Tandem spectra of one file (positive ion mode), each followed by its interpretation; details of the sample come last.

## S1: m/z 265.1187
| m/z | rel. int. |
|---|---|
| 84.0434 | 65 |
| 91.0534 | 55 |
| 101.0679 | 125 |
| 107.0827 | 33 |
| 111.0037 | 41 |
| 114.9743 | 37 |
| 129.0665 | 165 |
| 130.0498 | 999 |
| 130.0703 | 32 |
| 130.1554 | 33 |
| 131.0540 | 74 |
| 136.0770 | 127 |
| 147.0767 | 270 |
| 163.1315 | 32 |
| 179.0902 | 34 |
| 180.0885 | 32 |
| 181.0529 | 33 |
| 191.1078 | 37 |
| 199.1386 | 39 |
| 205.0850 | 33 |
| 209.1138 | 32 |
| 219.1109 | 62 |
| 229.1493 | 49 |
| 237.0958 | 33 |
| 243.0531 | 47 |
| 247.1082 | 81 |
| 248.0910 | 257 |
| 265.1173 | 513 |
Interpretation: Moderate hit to Phenylacetylglutamine, NC(=O)CCC(NC(=O)Cc1ccccc1)C(=O)O; C13H16N2O4 as [M+H]+. The formula is firmer than the structure. Class: Organic acids and derivatives > Carboxylic acids and derivatives. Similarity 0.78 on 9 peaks. Retention 115 s.
Peaks: 84.0434 C4H6NO+; 91.0534 C7H7+; 129.0665 C5H9N2O2+; 130.0498 C5H8NO3+; 147.0767 C5H11N2O3+; 247.1082 C13H15N2O3+ (loss of H2O); 248.0910 C13H14NO4+ (loss of NH3); 265.1173 precursor

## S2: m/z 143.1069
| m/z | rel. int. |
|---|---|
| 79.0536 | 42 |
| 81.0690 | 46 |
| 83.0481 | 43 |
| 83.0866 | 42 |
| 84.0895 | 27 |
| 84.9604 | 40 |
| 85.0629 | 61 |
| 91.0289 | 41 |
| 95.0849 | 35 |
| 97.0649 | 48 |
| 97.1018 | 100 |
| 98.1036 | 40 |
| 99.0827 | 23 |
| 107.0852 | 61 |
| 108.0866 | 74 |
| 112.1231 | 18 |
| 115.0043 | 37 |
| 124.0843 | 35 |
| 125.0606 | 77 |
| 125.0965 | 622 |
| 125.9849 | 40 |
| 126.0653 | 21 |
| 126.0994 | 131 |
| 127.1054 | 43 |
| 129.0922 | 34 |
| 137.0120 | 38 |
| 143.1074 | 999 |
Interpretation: Ion C8H15O2+, likely [M+H]+ of C8H14O2; structure open. Retention 88 s.
Peaks: 79.0536 C6H7+ (loss of C2H8O2); 81.0690 C6H9+ (loss of C2H6O2); 83.0481 C5H7O+ (loss of C3H8O); 83.0866 C6H11+ (loss of C2H4O2); 95.0849 C7H11+ (loss of CH4O2); 97.0649 C6H9O+ (loss of C2H6O); 97.1018 C7H13+ (loss of CH2O2); 107.0852 C8H11+ (loss of 2 H2O); 125.0965 C8H13O+ (loss of H2O); 143.1074 precursor
Ranked candidates for C8H14O2 [M+H]+: gamma-Octanolactone, CCCCC1CCC(=O)O1: 9%; 3,6-Octanedione, CCC(=O)CCC(=O)CC: 4%; 6-methylheptane-2,5-dione, CC(=O)CCC(=O)C(C)C: 4%; 3-methylheptane-2,6-dione, CC(=O)CCC(C)C(C)=O: 3%; 2,5-Octanedione, CCCC(=O)CCC(C)=O: 3%; not listed: 77%

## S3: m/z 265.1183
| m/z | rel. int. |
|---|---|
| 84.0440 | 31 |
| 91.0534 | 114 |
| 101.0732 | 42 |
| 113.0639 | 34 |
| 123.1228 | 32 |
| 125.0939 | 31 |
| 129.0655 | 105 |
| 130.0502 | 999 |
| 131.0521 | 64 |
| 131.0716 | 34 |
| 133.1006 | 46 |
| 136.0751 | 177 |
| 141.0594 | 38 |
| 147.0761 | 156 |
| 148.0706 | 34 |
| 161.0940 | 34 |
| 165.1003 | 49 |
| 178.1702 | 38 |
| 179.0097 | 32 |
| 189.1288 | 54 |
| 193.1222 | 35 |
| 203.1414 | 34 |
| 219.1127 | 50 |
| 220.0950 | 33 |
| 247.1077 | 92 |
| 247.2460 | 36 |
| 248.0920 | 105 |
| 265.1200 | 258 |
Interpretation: [M+H]+ of C13H16N2O4. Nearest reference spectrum Phenylacetylglutamine, NC(=O)CCC(NC(=O)Cc1ccccc1)C(=O)O; the fit is partial, so an isomer is as likely. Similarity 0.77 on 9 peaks. Retention 80 s.
Peaks: 84.0440 C4H6NO+; 91.0534 C7H7+; 129.0655 C5H9N2O2+; 130.0502 C5H8NO3+; 136.0751 C8H10NO+; 147.0761 C5H11N2O3+; 247.1077 C13H15N2O3+ (loss of H2O); 248.0920 C13H14NO4+ (loss of NH3); 265.1200 precursor

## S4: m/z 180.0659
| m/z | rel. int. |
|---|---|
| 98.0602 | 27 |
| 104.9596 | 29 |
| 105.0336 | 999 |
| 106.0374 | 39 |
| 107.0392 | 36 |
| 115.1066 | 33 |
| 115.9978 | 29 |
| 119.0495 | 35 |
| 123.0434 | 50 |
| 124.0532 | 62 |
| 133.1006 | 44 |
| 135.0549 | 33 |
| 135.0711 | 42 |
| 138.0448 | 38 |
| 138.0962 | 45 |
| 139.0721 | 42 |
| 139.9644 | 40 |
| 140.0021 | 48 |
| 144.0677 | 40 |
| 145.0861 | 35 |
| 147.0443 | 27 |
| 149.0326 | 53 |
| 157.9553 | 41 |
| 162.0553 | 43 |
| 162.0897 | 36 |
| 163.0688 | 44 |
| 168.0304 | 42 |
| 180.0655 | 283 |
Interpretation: The ion is C9H10NO3+. Retention 85 s.
Peaks: 105.0336 C7H5O+ (loss of C2H5NO2); 123.0434 C7H7O2+ (loss of C2H3NO); 162.0553 C9H8NO2+ (loss of H2O); 180.0655 precursor

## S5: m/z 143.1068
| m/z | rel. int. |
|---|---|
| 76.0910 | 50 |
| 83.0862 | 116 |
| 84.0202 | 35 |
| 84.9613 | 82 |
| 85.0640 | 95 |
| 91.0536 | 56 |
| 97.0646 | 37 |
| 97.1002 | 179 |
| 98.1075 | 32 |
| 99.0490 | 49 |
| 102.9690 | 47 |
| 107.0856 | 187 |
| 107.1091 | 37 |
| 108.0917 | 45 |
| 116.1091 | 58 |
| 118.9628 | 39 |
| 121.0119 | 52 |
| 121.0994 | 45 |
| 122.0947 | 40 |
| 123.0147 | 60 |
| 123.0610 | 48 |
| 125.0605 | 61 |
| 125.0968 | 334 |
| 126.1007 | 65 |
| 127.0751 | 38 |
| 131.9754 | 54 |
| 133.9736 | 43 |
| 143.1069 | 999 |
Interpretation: The ion is C8H15O2+. Retention 85 s.
Peaks: 83.0862 C6H11+ (loss of C2H4O2); 85.0640 C5H9O+ (loss of C3H6O); 91.0536 C7H7+ (loss of CH8O2); 97.0646 C6H9O+ (loss of C2H6O); 97.1002 C7H13+ (loss of CH2O2); 107.0856 C8H11+ (loss of 2 H2O); 125.0968 C8H13O+ (loss of H2O); 127.0751 C7H11O2+ (loss of CH4); 143.1069 precursor
Ranked candidates for C8H14O2 [M+H]+: CCCC1CCCC(=O)O1: 23%; 4,6-dimethyloxepan-2-one, CC1COC(=O)CC(C)C1: 12%; 6,7-dimethyloxepan-2-one, CC1CCCC(=O)OC1C: 10%; gamma-Octanolactone, CCCCC1CCC(=O)O1: 4%; 3-Butyldihydrofuran-2(3H)-one, CCCCC1CCOC1=O: 3%; not listed: 48%

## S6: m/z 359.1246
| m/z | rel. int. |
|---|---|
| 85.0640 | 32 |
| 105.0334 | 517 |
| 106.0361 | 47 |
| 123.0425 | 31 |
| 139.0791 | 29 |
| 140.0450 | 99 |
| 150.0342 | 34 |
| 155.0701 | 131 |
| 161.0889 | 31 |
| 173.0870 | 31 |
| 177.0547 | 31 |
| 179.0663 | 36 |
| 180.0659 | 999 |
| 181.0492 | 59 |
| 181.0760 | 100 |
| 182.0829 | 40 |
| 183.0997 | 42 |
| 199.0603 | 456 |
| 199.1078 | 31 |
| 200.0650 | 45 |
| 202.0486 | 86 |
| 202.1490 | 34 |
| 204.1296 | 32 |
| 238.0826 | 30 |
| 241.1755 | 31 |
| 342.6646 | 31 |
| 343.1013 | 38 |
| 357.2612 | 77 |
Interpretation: The ion is C18H19N2O6+. Retention 146 s.
Peaks: 105.0334 C7H5O+; 155.0701 C8H11O3+; 180.0659 C9H10NO3+; 181.0492 C9H9O4+; 181.0760 C12H9N2+; 199.0603 C9H11O5+; 202.0486 C11H8NO3+

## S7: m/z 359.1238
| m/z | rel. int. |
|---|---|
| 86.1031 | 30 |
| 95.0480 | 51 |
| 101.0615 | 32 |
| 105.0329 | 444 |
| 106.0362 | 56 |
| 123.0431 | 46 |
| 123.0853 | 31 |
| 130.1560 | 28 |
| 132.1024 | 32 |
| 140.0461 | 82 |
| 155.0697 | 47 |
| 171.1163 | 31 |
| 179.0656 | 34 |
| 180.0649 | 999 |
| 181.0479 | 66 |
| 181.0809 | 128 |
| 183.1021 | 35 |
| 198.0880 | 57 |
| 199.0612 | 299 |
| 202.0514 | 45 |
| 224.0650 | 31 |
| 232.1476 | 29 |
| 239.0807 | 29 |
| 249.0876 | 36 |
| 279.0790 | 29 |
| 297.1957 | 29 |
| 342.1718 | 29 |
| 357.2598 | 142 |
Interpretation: The ion is C18H19N2O6+. Likely class: Benzene and substituted derivatives. Retention 144 s.
Peaks: 105.0329 C7H5O+; 123.0431 C7H7O2+; 155.0697 C8H11O3+; 180.0649 C9H10NO3+; 199.0612 C9H11O5+

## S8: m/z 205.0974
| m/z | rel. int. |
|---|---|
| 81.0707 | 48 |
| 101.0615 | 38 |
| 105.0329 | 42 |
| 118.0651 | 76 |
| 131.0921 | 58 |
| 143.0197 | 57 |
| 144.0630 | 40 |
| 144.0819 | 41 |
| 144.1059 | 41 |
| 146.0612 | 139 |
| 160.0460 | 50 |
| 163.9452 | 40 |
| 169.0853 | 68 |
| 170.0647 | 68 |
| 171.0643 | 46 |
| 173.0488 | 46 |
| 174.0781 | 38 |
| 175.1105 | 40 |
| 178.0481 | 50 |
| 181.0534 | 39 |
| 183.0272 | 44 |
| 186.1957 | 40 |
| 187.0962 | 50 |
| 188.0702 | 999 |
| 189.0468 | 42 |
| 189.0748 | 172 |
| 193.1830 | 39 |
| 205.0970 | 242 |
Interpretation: Ion C11H13N2O2+, likely [M+H]+ of C11H12N2O2; structure open. Retention 96 s.
Peaks: 81.0707 C6H9+; 105.0329 C7H5O+; 118.0651 C8H8N+ (loss of C3H5NO2); 188.0702 C11H10NO2+ (loss of NH3); 205.0970 precursor
Ranked candidates for C11H12N2O2 [M+H]+: 2-(1H-indol-3-ylmethylamino)acetic acid, O=C(O)CNCc1c[nH]c2ccccc12: 15%; Tryptophan, NC(Cc1c[nH]c2ccccc12)C(=O)O: 8%; not listed: 77%

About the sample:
Listed for the study as a whole: Homo sapiens, environmental samples
Mass spectrometer: maXis
Preparation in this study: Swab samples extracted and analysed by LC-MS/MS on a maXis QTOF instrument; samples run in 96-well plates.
Material: house floor surface
Title: Amazon skin and environmental samples
Tags: Amazon, skin, environment
Repository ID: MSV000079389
